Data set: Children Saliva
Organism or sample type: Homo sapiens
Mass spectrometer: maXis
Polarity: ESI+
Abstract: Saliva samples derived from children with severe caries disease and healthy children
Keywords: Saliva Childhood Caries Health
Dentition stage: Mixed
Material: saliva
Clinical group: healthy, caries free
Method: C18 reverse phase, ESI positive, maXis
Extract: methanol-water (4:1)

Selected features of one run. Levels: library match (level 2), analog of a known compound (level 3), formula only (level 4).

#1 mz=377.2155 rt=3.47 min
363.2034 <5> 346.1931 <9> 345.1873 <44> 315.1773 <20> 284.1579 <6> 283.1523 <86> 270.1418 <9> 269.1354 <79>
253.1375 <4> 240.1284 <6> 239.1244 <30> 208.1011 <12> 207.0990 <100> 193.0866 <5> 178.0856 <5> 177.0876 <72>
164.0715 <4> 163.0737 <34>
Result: [M+H]+ of C14H28N6O6; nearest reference COCN(CO)c1nc(N(COC)COC)nc(N(COC)COC)n1, or a close isomer.
Annotated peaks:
m/z 269.1354 C12H19N3O4+•
m/z 239.1244 C8H19N2O6+
m/z 207.0990 C8H11N6O+
m/z 163.0737 C8H9N3O+•

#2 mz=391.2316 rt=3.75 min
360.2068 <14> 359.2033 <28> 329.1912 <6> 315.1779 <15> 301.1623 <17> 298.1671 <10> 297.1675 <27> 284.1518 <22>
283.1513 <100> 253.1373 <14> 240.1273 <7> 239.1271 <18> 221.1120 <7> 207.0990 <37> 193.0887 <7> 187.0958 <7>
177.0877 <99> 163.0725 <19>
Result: [M+H]+ of C15H30N6O6. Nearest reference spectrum Hexa(methoxymethyl)melamine, COCN(COC)c1nc(N(COC)COC)nc(N(COC)COC)n1; the fit is partial, so an isomer is as likely. Belongs to Organic nitrogen compounds / Organonitrogen compounds.
Annotated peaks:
m/z 359.2033 C14H27N6O5+
m/z 329.1912 C13H25N6O4+
m/z 315.1779 C12H23N6O4+
m/z 301.1623 C11H21N6O4+
m/z 283.1513 C13H21N3O4+•
m/z 207.0990 C8H11N6O+

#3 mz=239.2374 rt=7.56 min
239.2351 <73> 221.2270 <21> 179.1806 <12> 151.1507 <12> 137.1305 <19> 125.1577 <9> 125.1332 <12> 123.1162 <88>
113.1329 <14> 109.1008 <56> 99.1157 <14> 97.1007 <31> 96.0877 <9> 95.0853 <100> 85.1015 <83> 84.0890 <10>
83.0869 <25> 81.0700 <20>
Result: Ion formula C16H31O+; adduct and structure open. Likely class: Fatty Acyls.
Annotated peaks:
m/z 239.2351 precursor
m/z 221.2270 C16H29+
m/z 125.1332 C9H17+
m/z 123.1162 C9H15+
m/z 113.1329 C8H17+
m/z 109.1008 C8H13+
m/z 99.1157 C7H15+
m/z 97.1007 C7H13+
m/z 95.0853 C7H11+
m/z 85.1015 C6H13+
m/z 81.0700 C6H9+

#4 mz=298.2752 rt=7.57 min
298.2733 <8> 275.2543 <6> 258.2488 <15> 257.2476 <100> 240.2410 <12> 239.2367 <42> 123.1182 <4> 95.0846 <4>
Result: Ion formula C18H36NO2+; adduct and structure open.
Annotated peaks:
m/z 298.2733 precursor
m/z 257.2476 C16H33O2+
m/z 239.2367 C16H31O+
m/z 95.0846 C7H11+
